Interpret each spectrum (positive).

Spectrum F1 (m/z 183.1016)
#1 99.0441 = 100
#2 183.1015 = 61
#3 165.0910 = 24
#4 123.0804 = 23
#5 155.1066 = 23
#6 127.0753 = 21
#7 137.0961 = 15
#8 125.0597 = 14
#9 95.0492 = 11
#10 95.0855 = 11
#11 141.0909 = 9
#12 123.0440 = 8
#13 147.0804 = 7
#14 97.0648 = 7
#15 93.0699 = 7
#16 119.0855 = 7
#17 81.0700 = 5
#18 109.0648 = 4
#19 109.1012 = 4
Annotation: Ion formula C10H15O3+; adduct and structure open. Retention time: 1.8 min.
Peak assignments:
  m/z 81.0700 C6H9+ (loss of C4H6O3)
  m/z 93.0699 C7H9+ (loss of C3H6O3)
  m/z 95.0492 C6H7O+ (loss of C4H8O2)
  m/z 95.0855 C7H11+ (loss of C3H4O3)
  m/z 97.0648 C6H9O+ (loss of C4H6O2)
  m/z 99.0441 C5H7O2+ (loss of C5H8O)
  m/z 109.0648 C7H9O+ (loss of C3H6O2)
  m/z 109.1012 C8H13+ (loss of C2H2O3)
  m/z 119.0855 C9H11+ (loss of CH2O2 + H2O)
  m/z 123.0440 C7H7O2+ (loss of C3H8O)
  m/z 123.0804 C8H11O+ (loss of C2H4O2)
  m/z 125.0597 C7H9O2+ (loss of C3H6O)
  m/z 127.0753 C7H11O2+ (loss of C3H4O)
  m/z 137.0961 C9H13O+ (loss of CH2O2)
  m/z 141.0909 C8H13O2+ (loss of C2H2O)
  m/z 147.0804 C10H11O+ (loss of 2 H2O)
  m/z 155.1066 C9H15O2+ (loss of CO)
  m/z 165.0910 C10H13O2+ (loss of H2O)
  m/z 183.1015 C10H15O3+ precursor

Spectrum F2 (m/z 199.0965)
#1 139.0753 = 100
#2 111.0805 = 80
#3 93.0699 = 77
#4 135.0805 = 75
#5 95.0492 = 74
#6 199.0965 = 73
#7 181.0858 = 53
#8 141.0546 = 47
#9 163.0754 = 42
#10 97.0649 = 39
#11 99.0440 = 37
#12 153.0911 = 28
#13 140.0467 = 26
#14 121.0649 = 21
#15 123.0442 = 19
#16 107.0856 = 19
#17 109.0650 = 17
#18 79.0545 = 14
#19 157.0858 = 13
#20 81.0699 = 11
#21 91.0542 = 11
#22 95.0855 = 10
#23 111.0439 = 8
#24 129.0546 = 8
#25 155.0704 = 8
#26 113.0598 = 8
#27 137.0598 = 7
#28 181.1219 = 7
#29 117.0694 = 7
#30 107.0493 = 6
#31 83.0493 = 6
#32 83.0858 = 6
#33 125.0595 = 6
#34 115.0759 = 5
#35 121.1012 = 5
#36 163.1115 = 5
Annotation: C10H15O4+; most likely C10H14O4 as [M+H]+. No structure assigned. Retention time: 1.9 min.
Peak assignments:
  m/z 79.0545 C6H7+ (loss of C4H8O4)
  m/z 81.0699 C6H9+ (loss of C4H6O4)
  m/z 83.0493 C5H7O+ (loss of C5H8O3)
  m/z 83.0858 C6H11+ (loss of C4H4O4)
  m/z 91.0542 C7H7+ (loss of C3H8O4)
  m/z 93.0699 C7H9+ (loss of C3H6O4)
  m/z 95.0492 C6H7O+ (loss of C4H8O3)
  m/z 95.0855 C7H11+ (loss of C3H4O4)
  m/z 97.0649 C6H9O+ (loss of C4H6O3)
  m/z 99.0440 C5H7O2+ (loss of C5H8O2)
  m/z 107.0493 C7H7O+ (loss of C3H8O3)
  m/z 107.0856 C8H11+ (loss of C2H4O4)
  m/z 109.0650 C7H9O+ (loss of C3H6O3)
  m/z 111.0439 C6H7O2+ (loss of C4H8O2)
  m/z 111.0805 C7H11O+ (loss of C3H4O3)
  m/z 113.0598 C6H9O2+ (loss of C4H6O2)
  m/z 115.0759 C6H11O2+ (loss of C4H4O2)
  m/z 117.0694 C9H9+ (loss of CH6O4)
  m/z 121.0649 C8H9O+ (loss of C2H6O3)
  m/z 121.1012 C9H13+ (loss of CH2O4)
  m/z 123.0442 C7H7O2+ (loss of C3H8O2)
  m/z 125.0595 C7H9O2+ (loss of C3H6O2)
  m/z 129.0546 C6H9O3+ (loss of C4H6O)
  m/z 135.0805 C9H11O+ (loss of CH2O2 + H2O)
  m/z 137.0598 C8H9O2+ (loss of C2H6O2)
  m/z 139.0753 C8H11O2+ (loss of C2H4O2)
  m/z 140.0467 C7H8O3+•
  m/z 141.0546 C7H9O3+ (loss of C3H6O)
  m/z 153.0911 C9H13O2+ (loss of CH2O2)
  m/z 155.0704 C8H11O3+ (loss of C2H4O)
  m/z 157.0858 C8H13O3+ (loss of C2H2O)
  m/z 163.0754 C10H11O2+ (loss of 2 H2O)
  m/z 181.0858 C10H13O3+ (loss of H2O)
  m/z 199.0965 C10H15O4+ precursor

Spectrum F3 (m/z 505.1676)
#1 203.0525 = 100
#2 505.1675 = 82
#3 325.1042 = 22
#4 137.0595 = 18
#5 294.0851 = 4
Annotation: [M+Na]+, C23H30O11, COc1cc(C(CO)C(OC2OC(CO)C(O)C(O)C2O)c2ccc(O)c(OC)c2)ccc1O, Hovetrichoside A [level 2] Stereochemistry is not determined. Retention time: 1.9 min.
Peak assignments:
  m/z 137.0595 C8H9O2+
  m/z 203.0525 C6H12NaO6+
  m/z 325.1042 C17H18NaO5+ (loss of C6H12O6)
  m/z 505.1675 C23H30NaO11+ precursor

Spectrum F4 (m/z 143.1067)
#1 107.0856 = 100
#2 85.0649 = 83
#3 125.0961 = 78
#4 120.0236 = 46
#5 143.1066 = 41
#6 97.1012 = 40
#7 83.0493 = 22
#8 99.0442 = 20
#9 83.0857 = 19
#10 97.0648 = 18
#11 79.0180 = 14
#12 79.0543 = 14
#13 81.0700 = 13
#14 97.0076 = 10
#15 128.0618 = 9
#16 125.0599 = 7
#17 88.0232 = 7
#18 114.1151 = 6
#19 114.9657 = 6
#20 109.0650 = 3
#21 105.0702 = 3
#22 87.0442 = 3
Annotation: C8H15O2+; most likely C8H14O2 as [M+H]+. No structure assigned. Retention time: 1.9 min.
Peak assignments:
  m/z 79.0543 C6H7+ (loss of C2H8O2)
  m/z 81.0700 C6H9+ (loss of C2H6O2)
  m/z 83.0493 C5H7O+ (loss of C3H8O)
  m/z 83.0857 C6H11+ (loss of C2H4O2)
  m/z 85.0649 C5H9O+ (loss of C3H6O)
  m/z 97.0648 C6H9O+ (loss of C2H6O)
  m/z 97.1012 C7H13+ (loss of CH2O2)
  m/z 99.0442 C5H7O2+ (loss of C3H8)
  m/z 107.0856 C8H11+ (loss of 2 H2O)
  m/z 125.0961 C8H13O+ (loss of H2O)
  m/z 143.1066 C8H15O2+ precursor

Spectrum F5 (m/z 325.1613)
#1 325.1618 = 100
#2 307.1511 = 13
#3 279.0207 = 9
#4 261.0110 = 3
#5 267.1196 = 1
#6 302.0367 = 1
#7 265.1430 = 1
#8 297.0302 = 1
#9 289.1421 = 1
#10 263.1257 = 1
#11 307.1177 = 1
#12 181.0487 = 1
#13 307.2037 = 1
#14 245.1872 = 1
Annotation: C15H26NaO6+; most likely C15H26O6 as [M+Na]+. No structure assigned. Retention time: 1.9 min.
Peak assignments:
  m/z 263.1257 C13H20NaO4+ (loss of C2H6O2)
  m/z 265.1430 C15H21O4+ (loss of H5NaO2)
  m/z 267.1196 C12H20NaO5+ (loss of C3H6O)
  m/z 307.1511 C15H24NaO5+ (loss of H2O)
  m/z 325.1618 C15H26NaO6+ precursor

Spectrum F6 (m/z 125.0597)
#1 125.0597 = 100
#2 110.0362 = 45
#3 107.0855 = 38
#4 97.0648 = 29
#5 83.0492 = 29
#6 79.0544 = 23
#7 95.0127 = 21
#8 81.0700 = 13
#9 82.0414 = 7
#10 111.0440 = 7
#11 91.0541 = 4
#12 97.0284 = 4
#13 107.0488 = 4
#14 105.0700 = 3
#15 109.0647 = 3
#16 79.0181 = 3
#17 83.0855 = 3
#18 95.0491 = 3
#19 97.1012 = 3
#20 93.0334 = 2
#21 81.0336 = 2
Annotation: C7H9O2+; most likely C7H8O2 as [M+H]+. No structure assigned. Likely class: Phenols. Retention time: 1.9 min.
Peak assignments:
  m/z 79.0181 C5H3O+ (loss of C2H6O)
  m/z 79.0544 C6H7+ (loss of CH2O2)
  m/z 81.0700 C6H9+ (loss of CO2)
  m/z 83.0492 C5H7O+ (loss of C2H2O)
  m/z 93.0334 C6H5O+ (loss of CH4O)
  m/z 95.0127 C5H3O2+ (loss of C2H6)
  m/z 95.0491 C6H7O+ (loss of CH2O)
  m/z 97.0284 C5H5O2+ (loss of C2H4)
  m/z 97.0648 C6H9O+ (loss of CO)
  m/z 107.0488 C7H7O+ (loss of H2O)
  m/z 110.0362 C6H6O2+•
  m/z 111.0440 C6H7O2+ (loss of CH2)
  m/z 125.0597 C7H9O2+ precursor
Possible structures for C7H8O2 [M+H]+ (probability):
  Guaiacol, COc1ccccc1O 0.12
  3-methoxyphenol, COc1cccc(O)c1 0.06
  4-Methoxyphenol, COc1ccc(O)cc1 0.06
  Methylhydroquinone, Cc1cc(O)ccc1O 0.05
  something else 0.71

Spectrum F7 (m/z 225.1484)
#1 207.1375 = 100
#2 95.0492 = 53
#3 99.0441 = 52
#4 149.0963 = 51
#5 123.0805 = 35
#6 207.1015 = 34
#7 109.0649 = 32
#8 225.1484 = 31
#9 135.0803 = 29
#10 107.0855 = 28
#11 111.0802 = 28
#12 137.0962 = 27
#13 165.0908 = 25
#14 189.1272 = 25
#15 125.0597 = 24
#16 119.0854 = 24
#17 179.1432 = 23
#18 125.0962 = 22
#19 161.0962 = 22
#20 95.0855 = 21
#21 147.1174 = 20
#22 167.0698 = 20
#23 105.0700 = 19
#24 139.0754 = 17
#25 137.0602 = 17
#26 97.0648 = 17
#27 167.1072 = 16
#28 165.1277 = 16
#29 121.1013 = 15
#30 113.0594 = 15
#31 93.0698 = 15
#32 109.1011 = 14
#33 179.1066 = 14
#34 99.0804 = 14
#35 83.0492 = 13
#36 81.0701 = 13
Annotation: C13H21O3+; most likely C13H20O3 as [M+H]+. No structure assigned. Retention time: 2.0 min.
Peak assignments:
  m/z 81.0701 C6H9+ (loss of C7H12O3)
  m/z 83.0492 C5H7O+ (loss of C8H14O2)
  m/z 93.0698 C7H9+ (loss of C6H12O3)
  m/z 95.0492 C6H7O+ (loss of C7H14O2)
  m/z 95.0855 C7H11+ (loss of C6H10O3)
  m/z 97.0648 C6H9O+ (loss of C7H12O2)
  m/z 99.0441 C5H7O2+ (loss of C8H14O)
  m/z 99.0804 C6H11O+ (loss of C7H10O2)
  m/z 105.0700 C8H9+ (loss of C5H12O3)
  m/z 107.0855 C8H11+ (loss of C5H10O3)
  m/z 109.0649 C7H9O+ (loss of C6H12O2)
  m/z 109.1011 C8H13+ (loss of C5H8O3)
  m/z 111.0802 C7H11O+ (loss of C6H10O2)
  m/z 113.0594 C6H9O2+ (loss of C7H12O)
  m/z 119.0854 C9H11+ (loss of C4H10O3)
  m/z 121.1013 C9H13+ (loss of C4H8O3)
  m/z 123.0805 C8H11O+ (loss of C5H10O2)
  m/z 125.0597 C7H9O2+ (loss of C6H12O)
  m/z 125.0962 C8H13O+ (loss of C5H8O2)
  m/z 135.0803 C9H11O+ (loss of C4H10O2)
  m/z 137.0602 C8H9O2+ (loss of C5H12O)
  m/z 137.0962 C9H13O+ (loss of C4H8O2)
  m/z 139.0754 C8H11O2+ (loss of C5H10O)
  m/z 147.1174 C11H15+ (loss of C2H6O3)
  m/z 149.0963 C10H13O+ (loss of C3H8O2)
  m/z 161.0962 C11H13O+ (loss of C2H8O2)
  m/z 165.0908 C10H13O2+ (loss of C3H8O)
  m/z 165.1277 C11H17O+ (loss of C2H4O2)
  m/z 167.0698 C9H11O3+ (loss of C4H10)
  m/z 167.1072 C10H15O2+ (loss of C3H6O)
  m/z 179.1066 C11H15O2+ (loss of C2H6O)
  m/z 179.1432 C12H19O+ (loss of CH2O2)
  m/z 189.1272 C13H17O+ (loss of 2 H2O)
  m/z 207.1375 C13H19O2+ (loss of H2O)
  m/z 225.1484 C13H21O3+ precursor

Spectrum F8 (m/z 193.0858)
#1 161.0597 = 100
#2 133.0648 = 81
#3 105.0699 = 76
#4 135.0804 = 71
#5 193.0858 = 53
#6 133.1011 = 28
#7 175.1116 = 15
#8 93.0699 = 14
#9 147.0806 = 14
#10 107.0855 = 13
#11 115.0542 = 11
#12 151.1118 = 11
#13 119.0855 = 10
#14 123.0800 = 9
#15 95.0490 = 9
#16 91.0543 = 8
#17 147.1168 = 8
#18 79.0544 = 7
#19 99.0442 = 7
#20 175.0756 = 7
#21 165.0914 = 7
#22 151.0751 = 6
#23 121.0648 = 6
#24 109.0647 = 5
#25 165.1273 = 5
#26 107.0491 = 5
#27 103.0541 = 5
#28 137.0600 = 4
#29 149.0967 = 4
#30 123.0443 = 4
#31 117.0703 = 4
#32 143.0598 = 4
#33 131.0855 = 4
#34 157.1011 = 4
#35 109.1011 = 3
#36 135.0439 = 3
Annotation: Ion formula C11H13O3+; adduct and structure open. Retention time: 2.0 min.
Peak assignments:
  m/z 79.0544 C6H7+ (loss of C5H6O3)
  m/z 91.0543 C7H7+ (loss of C4H6O3)
  m/z 93.0699 C7H9+ (loss of C4H4O3)
  m/z 95.0490 C6H7O+ (loss of C5H6O2)
  m/z 99.0442 C5H7O2+ (loss of C6H6O)
  m/z 103.0541 C8H7+ (loss of C3H6O3)
  m/z 105.0699 C8H9+ (loss of C3H4O3)
  m/z 107.0491 C7H7O+ (loss of C4H6O2)
  m/z 107.0855 C8H11+ (loss of C3H2O3)
  m/z 109.0647 C7H9O+ (loss of C4H4O2)
  m/z 115.0542 C9H7+ (loss of C2H6O3)
  m/z 117.0703 C9H9+ (loss of C2H4O3)
  m/z 119.0855 C9H11+ (loss of C2H2O3)
  m/z 121.0648 C8H9O+ (loss of C3H4O2)
  m/z 123.0443 C7H7O2+ (loss of C4H6O)
  m/z 123.0800 C8H11O+ (loss of C3H2O2)
  m/z 133.0648 C9H9O+ (loss of C2H4O2)
  m/z 135.0804 C9H11O+ (loss of C2H2O2)
  m/z 137.0600 C8H9O2+ (loss of C3H4O)
  m/z 147.0806 C10H11O+ (loss of CH2O2)
  m/z 149.0967 C10H13O+ (loss of CO2)
  m/z 151.0751 C9H11O2+ (loss of C2H2O)
  m/z 161.0597 C10H9O2+ (loss of CH4O)
  m/z 165.0914 C10H13O2+ (loss of CO)
  m/z 175.0756 C11H11O2+ (loss of H2O)
  m/z 193.0858 C11H13O3+ precursor

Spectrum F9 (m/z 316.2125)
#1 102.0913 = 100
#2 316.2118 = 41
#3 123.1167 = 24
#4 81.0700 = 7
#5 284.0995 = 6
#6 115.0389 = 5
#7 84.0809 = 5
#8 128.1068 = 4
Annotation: C16H30NO5+; most likely C16H29NO5 as [M+H]+. No structure assigned. Retention time: 2.0 min.
Peak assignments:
  m/z 81.0700 C6H9+
  m/z 84.0809 C5H10N+
  m/z 102.0913 C5H12NO+
  m/z 115.0389 C5H7O3+
  m/z 123.1167 C9H15+ (loss of C7H15NO5)
  m/z 128.1068 C7H14NO+ (loss of C9H16O4)
  m/z 316.2118 C16H30NO5+ precursor
Possible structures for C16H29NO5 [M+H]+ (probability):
  COC(=O)CCC(=O)OCCN1C(C)(C)CC(O)CC1(C)C 0.11
  CC1(C)CC(OC(=O)CCCC(=O)O)CC(C)(C)N1CCO (in silico) 0.03
  COC(=O)CCC(=O)OC1CC(C)(C)N(CCO)C(C)(C)C1 (in silico) 0.03
  something else 0.83

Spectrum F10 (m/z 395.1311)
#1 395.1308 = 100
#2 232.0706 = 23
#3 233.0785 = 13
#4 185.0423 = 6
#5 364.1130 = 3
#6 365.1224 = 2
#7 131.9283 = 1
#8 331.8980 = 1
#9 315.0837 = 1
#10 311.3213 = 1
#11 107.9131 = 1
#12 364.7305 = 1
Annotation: Neutral formula C17H24O9 ([M+Na]+); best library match Syringin, SMILES COc1cc(C=CCO)cc(OC)c1OC1OC(CO)C(O)C(O)C1O. Stereochemistry is not determined. Retention time: 2.0 min.
Peak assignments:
  m/z 185.0423 C6H10NaO5+
  m/z 232.0706 C11H13NaO4+•
  m/z 233.0785 C11H14NaO4+ (loss of C6H10O5)
  m/z 364.1130 C16H21NaO8+•
  m/z 395.1308 C17H24NaO9+ precursor

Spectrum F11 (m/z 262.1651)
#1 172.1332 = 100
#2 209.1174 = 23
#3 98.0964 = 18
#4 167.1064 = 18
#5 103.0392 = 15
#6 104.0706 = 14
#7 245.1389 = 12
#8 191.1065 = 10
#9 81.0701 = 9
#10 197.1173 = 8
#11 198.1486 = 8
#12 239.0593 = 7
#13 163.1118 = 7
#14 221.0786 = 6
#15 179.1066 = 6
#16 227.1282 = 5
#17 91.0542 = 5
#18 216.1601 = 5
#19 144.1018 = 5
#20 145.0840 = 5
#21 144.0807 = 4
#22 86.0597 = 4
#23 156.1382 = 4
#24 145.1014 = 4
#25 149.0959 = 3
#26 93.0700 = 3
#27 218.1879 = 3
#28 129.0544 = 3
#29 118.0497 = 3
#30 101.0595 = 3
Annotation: Ion formula probably C12H24NO5+. Retention time: 2.1 min.
Peak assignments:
  m/z 81.0701 C6H9+ (loss of C6H15NO5)
  m/z 91.0542 C7H7+ (loss of C5H17NO5)
  m/z 103.0392 C4H7O3+ (loss of C8H17NO2)
  m/z 163.1118 C11H15O+ (loss of CH9NO4)
  m/z 167.1064 C10H15O2+ (loss of C2H9NO3)
  m/z 172.1332 C9H18NO2+ (loss of C3H6O3)
  m/z 179.1066 C11H15O2+ (loss of CH9NO3)
  m/z 191.1065 C12H15O2+ (loss of H9NO3)
  m/z 197.1173 C11H17O3+ (loss of CH7NO2)
  m/z 198.1486 C11H20NO2+ (loss of CH2O2 + H2O)
  m/z 209.1174 C12H17O3+ (loss of 2 H2O + NH3)
  m/z 216.1601 C11H22NO3+ (loss of CH2O2)
  m/z 227.1282 C12H19O4+ (loss of H2O + NH3)
  m/z 245.1389 C12H21O5+ (loss of NH3)

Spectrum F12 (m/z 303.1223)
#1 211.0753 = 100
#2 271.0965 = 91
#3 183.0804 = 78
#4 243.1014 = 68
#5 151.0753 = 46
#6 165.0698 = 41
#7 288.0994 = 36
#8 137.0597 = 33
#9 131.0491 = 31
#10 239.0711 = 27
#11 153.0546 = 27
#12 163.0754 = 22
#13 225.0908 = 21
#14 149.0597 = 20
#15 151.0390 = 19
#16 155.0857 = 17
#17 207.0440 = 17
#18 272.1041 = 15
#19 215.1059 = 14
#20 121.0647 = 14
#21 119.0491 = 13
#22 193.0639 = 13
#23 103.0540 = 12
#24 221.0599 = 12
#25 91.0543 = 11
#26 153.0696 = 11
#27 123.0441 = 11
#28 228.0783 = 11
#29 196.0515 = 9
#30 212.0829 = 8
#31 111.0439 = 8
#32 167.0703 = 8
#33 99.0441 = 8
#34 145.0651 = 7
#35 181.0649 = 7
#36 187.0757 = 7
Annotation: Ion formula C17H19O5+; adduct and structure open. Likely class: Stilbenes. Retention time: 2.1 min.
Peak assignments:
  m/z 91.0543 C7H7+
  m/z 99.0441 C5H7O2+
  m/z 103.0540 C8H7+
  m/z 111.0439 C6H7O2+ (loss of C11H12O3)
  m/z 119.0491 C8H7O+ (loss of C9H12O4)
  m/z 121.0647 C8H9O+ (loss of C9H10O4)
  m/z 123.0441 C7H7O2+ (loss of C10H12O3)
  m/z 131.0491 C9H7O+ (loss of C8H12O4)
  m/z 137.0597 C8H9O2+ (loss of C9H10O3)
  m/z 145.0651 C10H9O+ (loss of C7H10O4)
  m/z 149.0597 C9H9O2+ (loss of C8H10O3)
  m/z 151.0390 C8H7O3+ (loss of C9H12O2)
  m/z 151.0753 C9H11O2+ (loss of C8H8O3)
  m/z 153.0546 C8H9O3+ (loss of C9H10O2)
  m/z 153.0696 C12H9+ (loss of C5H10O5)
  m/z 155.0857 C12H11+ (loss of C5H8O5)
  m/z 163.0754 C10H11O2+ (loss of C7H8O3)
  m/z 165.0698 C13H9+ (loss of C4H10O5)
  m/z 167.0703 C9H11O3+ (loss of C8H8O2)
  m/z 181.0649 C13H9O+ (loss of C4H10O4)
  m/z 183.0804 C13H11O+ (loss of C4H8O4)
  m/z 187.0757 C12H11O2+ (loss of C5H8O3)
  m/z 193.0639 C14H9O+ (loss of C3H10O4)
  m/z 211.0753 C14H11O2+ (loss of C3H8O3)
  m/z 215.1059 C14H15O2+ (loss of C3H4O3)
  m/z 221.0599 C15H9O2+ (loss of C2H10O3)
  m/z 225.0908 C15H13O2+ (loss of C2H6O3)
  m/z 228.0783 C14H12O3+•
  m/z 239.0711 C15H11O3+ (loss of C2H8O2)
  m/z 243.1014 C15H15O3+ (loss of C2H4O2)
  m/z 271.0965 C16H15O4+ (loss of CH4O)
  m/z 272.1041 C16H16O4+•
  m/z 288.0994 C16H16O5+•

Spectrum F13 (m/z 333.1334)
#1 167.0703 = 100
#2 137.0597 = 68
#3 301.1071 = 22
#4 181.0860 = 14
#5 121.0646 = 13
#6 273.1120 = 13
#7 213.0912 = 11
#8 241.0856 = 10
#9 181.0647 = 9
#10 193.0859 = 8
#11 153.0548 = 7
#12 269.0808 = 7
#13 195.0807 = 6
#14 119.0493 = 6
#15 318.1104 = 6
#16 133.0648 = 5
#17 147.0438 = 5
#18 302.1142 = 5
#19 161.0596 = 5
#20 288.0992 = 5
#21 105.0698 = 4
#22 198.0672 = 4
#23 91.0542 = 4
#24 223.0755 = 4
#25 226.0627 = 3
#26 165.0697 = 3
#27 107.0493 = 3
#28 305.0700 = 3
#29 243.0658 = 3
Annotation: Ion formula C18H21O6+; adduct and structure open. Retention time: 2.1 min.
Peak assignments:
  m/z 91.0542 C7H7+
  m/z 105.0698 C8H9+
  m/z 119.0493 C8H7O+
  m/z 121.0646 C8H9O+
  m/z 133.0648 C9H9O+
  m/z 137.0597 C8H9O2+ (loss of C10H12O4)
  m/z 147.0438 C9H7O2+ (loss of C9H14O4)
  m/z 153.0548 C8H9O3+ (loss of C10H12O3)
  m/z 161.0596 C10H9O2+ (loss of C8H12O4)
  m/z 167.0703 C9H11O3+ (loss of C9H10O3)
  m/z 181.0647 C13H9O+ (loss of C5H12O5)
  m/z 181.0860 C10H13O3+ (loss of C8H8O3)
  m/z 193.0859 C11H13O3+ (loss of C7H8O3)
  m/z 195.0807 C14H11O+ (loss of C4H10O5)
  m/z 213.0912 C14H13O2+ (loss of C4H8O4)
  m/z 241.0856 C15H13O3+ (loss of C3H8O3)
  m/z 269.0808 C16H13O4+ (loss of C2H8O2)
  m/z 273.1120 C16H17O4+ (loss of C2H4O2)
  m/z 301.1071 C17H17O5+ (loss of CH4O)

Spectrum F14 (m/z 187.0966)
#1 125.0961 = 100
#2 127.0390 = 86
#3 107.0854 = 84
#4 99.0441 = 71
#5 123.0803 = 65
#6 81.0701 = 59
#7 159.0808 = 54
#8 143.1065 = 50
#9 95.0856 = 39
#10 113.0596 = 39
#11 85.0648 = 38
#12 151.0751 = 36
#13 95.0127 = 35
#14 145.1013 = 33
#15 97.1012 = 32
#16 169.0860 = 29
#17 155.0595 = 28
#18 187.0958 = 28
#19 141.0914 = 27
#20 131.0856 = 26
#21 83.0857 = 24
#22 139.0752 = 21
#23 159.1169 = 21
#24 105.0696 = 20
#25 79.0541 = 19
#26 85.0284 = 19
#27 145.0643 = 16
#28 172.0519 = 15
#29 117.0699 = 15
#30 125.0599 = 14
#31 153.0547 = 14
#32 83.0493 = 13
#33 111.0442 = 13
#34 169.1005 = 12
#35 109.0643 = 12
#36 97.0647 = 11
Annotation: Ion formula C9H15O4+; adduct and structure open. Retention time: 2.1 min.
Peak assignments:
  m/z 79.0541 C6H7+ (loss of C3H8O4)
  m/z 81.0701 C6H9+ (loss of C3H6O4)
  m/z 83.0493 C5H7O+ (loss of C4H8O3)
  m/z 83.0857 C6H11+ (loss of C3H4O4)
  m/z 85.0284 C4H5O2+ (loss of C5H10O2)
  m/z 85.0648 C5H9O+ (loss of C4H6O3)
  m/z 95.0127 C5H3O2+ (loss of C4H12O2)
  m/z 95.0856 C7H11+ (loss of C2H4O4)
  m/z 97.0647 C6H9O+ (loss of C3H6O3)
  m/z 97.1012 C7H13+ (loss of C2H2O4)
  m/z 99.0441 C5H7O2+ (loss of C4H8O2)
  m/z 105.0696 C8H9+ (loss of CH6O4)
  m/z 107.0854 C8H11+ (loss of CH4O4)
  m/z 109.0643 C7H9O+ (loss of C2H6O3)
  m/z 111.0442 C6H7O2+ (loss of C3H8O2)
  m/z 113.0596 C6H9O2+ (loss of C3H6O2)
  m/z 123.0803 C8H11O+ (loss of CH2O2 + H2O)
  m/z 125.0599 C7H9O2+ (loss of C2H6O2)
  m/z 125.0961 C8H13O+ (loss of CH2O3)
  m/z 127.0390 C6H7O3+ (loss of C3H8O)
  m/z 139.0752 C8H11O2+ (loss of CH4O2)
  m/z 141.0914 C8H13O2+ (loss of CH2O2)
  m/z 143.1065 C8H15O2+ (loss of CO2)
  m/z 151.0751 C9H11O2+ (loss of 2 H2O)
  m/z 153.0547 C8H9O3+ (loss of CH6O)
  m/z 169.0860 C9H13O3+ (loss of H2O)
  m/z 187.0958 C9H15O4+ precursor

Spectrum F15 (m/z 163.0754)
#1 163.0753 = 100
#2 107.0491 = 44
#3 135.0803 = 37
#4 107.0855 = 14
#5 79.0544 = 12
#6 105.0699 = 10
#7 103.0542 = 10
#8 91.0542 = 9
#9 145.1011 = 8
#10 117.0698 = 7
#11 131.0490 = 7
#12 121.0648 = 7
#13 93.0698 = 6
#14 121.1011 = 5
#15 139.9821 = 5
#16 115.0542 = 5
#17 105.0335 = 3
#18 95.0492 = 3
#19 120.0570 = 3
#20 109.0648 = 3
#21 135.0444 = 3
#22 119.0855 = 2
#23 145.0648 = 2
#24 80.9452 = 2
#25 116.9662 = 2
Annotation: Ion formula C10H11O2+; adduct and structure open. Retention time: 2.1 min.
Peak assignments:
  m/z 79.0544 C6H7+ (loss of C4H4O2)
  m/z 91.0542 C7H7+ (loss of C3H4O2)
  m/z 93.0698 C7H9+ (loss of C3H2O2)
  m/z 95.0492 C6H7O+ (loss of C4H4O)
  m/z 103.0542 C8H7+ (loss of C2H4O2)
  m/z 105.0335 C7H5O+ (loss of C3H6O)
  m/z 105.0699 C8H9+ (loss of C2H2O2)
  m/z 107.0491 C7H7O+ (loss of C3H4O)
  m/z 107.0855 C8H11+ (loss of C2O2)
  m/z 109.0648 C7H9O+ (loss of C3H2O)
  m/z 115.0542 C9H7+ (loss of CH4O2)
  m/z 117.0698 C9H9+ (loss of CH2O2)
  m/z 119.0855 C9H11+ (loss of CO2)
  m/z 121.0648 C8H9O+ (loss of C2H2O)
  m/z 131.0490 C9H7O+ (loss of CH4O)
  m/z 135.0444 C8H7O2+ (loss of C2H4)
  m/z 135.0803 C9H11O+ (loss of CO)
  m/z 145.0648 C10H9O+ (loss of H2O)
  m/z 163.0753 C10H11O2+ precursor

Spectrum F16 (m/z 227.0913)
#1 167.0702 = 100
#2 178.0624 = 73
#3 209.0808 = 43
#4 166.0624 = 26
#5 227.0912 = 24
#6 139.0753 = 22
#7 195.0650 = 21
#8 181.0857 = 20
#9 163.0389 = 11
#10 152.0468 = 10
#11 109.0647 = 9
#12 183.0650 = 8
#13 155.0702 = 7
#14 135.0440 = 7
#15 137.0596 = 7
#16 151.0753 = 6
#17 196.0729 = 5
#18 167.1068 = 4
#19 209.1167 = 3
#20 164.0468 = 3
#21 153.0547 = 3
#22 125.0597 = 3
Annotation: Ion formula C11H15O5+; adduct and structure open. Retention time: 2.1 min.
Peak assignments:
  m/z 109.0647 C7H9O+ (loss of C4H6O4)
  m/z 135.0440 C8H7O2+ (loss of C3H8O3)
  m/z 137.0596 C8H9O2+ (loss of C3H6O3)
  m/z 139.0753 C8H11O2+ (loss of C3H4O3)
  m/z 151.0753 C9H11O2+ (loss of C2H4O3)
  m/z 152.0468 C8H8O3+•
  m/z 155.0702 C8H11O3+ (loss of C3H4O2)
  m/z 163.0389 C9H7O3+ (loss of C2H8O2)
  m/z 166.0624 C9H10O3+•
  m/z 167.0702 C9H11O3+ (loss of C2H4O2)
  m/z 178.0624 C10H10O3+•
  m/z 181.0857 C10H13O3+ (loss of CH2O2)
  m/z 183.0650 C9H11O4+ (loss of C2H4O)
  m/z 195.0650 C10H11O4+ (loss of CH4O)
  m/z 209.0808 C11H13O4+ (loss of H2O)
  m/z 227.0912 C11H15O5+ precursor

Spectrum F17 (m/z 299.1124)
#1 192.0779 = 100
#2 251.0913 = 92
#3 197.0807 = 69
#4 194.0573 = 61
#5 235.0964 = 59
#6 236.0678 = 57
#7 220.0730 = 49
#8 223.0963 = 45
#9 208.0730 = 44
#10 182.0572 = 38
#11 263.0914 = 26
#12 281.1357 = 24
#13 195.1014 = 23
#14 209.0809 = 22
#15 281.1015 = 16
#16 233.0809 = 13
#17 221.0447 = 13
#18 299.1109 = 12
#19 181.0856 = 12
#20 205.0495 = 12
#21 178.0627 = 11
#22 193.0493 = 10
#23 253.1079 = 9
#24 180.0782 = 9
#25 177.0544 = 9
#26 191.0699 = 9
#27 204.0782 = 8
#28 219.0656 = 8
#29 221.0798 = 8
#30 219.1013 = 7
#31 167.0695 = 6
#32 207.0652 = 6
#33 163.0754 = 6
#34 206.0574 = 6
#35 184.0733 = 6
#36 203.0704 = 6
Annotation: Ion formula C14H19O7+; adduct and structure open. Retention time: 2.1 min.
Peak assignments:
  m/z 163.0754 C10H11O2+ (loss of C4H8O5)
  m/z 167.0695 C9H11O3+ (loss of C5H8O4)
  m/z 177.0544 C10H9O3+ (loss of C4H10O4)
  m/z 178.0627 C10H10O3+•
  m/z 181.0856 C10H13O3+ (loss of C4H6O4)
  m/z 182.0572 C9H10O4+•
  m/z 191.0699 C11H11O3+ (loss of C3H8O4)
  m/z 192.0779 C11H12O3+•
  m/z 193.0493 C10H9O4+ (loss of C4H10O3)
  m/z 194.0573 C10H10O4+•
  m/z 195.1014 C11H15O3+ (loss of C3H4O4)
  m/z 197.0807 C10H13O4+ (loss of C4H6O3)
  m/z 203.0704 C12H11O3+ (loss of C2H8O4)
  m/z 205.0495 C11H9O4+ (loss of C3H10O3)
  m/z 207.0652 C11H11O4+ (loss of C3H8O3)
  m/z 208.0730 C11H12O4+•
  m/z 209.0809 C11H13O4+ (loss of C3H6O3)
  m/z 219.0656 C12H11O4+ (loss of C2H8O3)
  m/z 219.1013 C13H15O3+ (loss of CH4O4)
  m/z 220.0730 C12H12O4+•
  m/z 221.0447 C11H9O5+ (loss of C3H10O2)
  m/z 221.0798 C12H13O4+ (loss of C2H6O3)
  m/z 223.0963 C12H15O4+ (loss of C2H4O3)
  m/z 233.0809 C13H13O4+ (loss of CH6O3)
  m/z 235.0964 C13H15O4+ (loss of CH2O2 + H2O)
  m/z 236.0678 C12H12O5+•
  m/z 251.0913 C13H15O5+ (loss of CH4O2)
  m/z 253.1079 C13H17O5+ (loss of CH2O2)
  m/z 263.0914 C14H15O5+ (loss of 2 H2O)
  m/z 281.1015 C14H17O6+ (loss of H2O)
  m/z 299.1109 C14H19O7+ precursor

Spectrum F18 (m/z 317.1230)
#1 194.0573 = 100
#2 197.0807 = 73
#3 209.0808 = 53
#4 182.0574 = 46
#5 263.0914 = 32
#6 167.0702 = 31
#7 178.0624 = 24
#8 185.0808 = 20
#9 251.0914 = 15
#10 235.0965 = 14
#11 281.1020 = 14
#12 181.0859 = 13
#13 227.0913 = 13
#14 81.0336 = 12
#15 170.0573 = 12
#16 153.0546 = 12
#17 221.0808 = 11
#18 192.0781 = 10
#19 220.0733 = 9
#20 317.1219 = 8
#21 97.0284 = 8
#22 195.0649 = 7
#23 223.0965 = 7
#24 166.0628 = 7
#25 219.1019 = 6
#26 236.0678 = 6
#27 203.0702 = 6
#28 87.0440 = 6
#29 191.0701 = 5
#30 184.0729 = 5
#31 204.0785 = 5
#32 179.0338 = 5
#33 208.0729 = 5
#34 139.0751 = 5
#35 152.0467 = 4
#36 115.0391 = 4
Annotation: C14H21O8+; most likely C14H20O8 as [M+H]+. No structure assigned. Retention time: 2.1 min.
Peak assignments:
  m/z 81.0336 C5H5O+
  m/z 87.0440 C4H7O2+
  m/z 97.0284 C5H5O2+
  m/z 115.0391 C5H7O3+
  m/z 139.0751 C8H11O2+ (loss of C6H10O6)
  m/z 153.0546 C8H9O3+ (loss of C6H12O5)
  m/z 167.0702 C9H11O3+ (loss of C5H10O5)
  m/z 170.0573 C8H10O4+•
  m/z 178.0624 C10H10O3+•
  m/z 181.0859 C10H13O3+ (loss of C4H8O5)
  m/z 182.0574 C9H10O4+•
  m/z 185.0808 C9H13O4+ (loss of C5H8O4)
  m/z 191.0701 C11H11O3+ (loss of C3H10O5)
  m/z 192.0781 C11H12O3+•
  m/z 194.0573 C10H10O4+•
  m/z 195.0649 C10H11O4+ (loss of C4H10O4)
  m/z 197.0807 C10H13O4+ (loss of C4H8O4)
  m/z 203.0702 C12H11O3+ (loss of C2H10O5)
  m/z 209.0808 C11H13O4+ (loss of C3H8O4)
  m/z 219.1019 C13H15O3+ (loss of CH6O5)
  m/z 221.0808 C12H13O4+ (loss of C2H8O4)
  m/z 223.0965 C12H15O4+ (loss of C2H6O4)
  m/z 227.0913 C11H15O5+ (loss of C3H6O3)
  m/z 235.0965 C13H15O4+ (loss of CH6O4)
  m/z 251.0914 C13H15O5+ (loss of CH6O3)
  m/z 263.0914 C14H15O5+ (loss of 3 H2O)
  m/z 281.1020 C14H17O6+ (loss of 2 H2O)
  m/z 317.1219 C14H21O8+ precursor

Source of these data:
Species named by the depositors: Homo sapiens
Instrument: Q Exactive
Setting: house
Extract: ethanol
Material: surface swab
Title: Homechem LCMS data
Tags: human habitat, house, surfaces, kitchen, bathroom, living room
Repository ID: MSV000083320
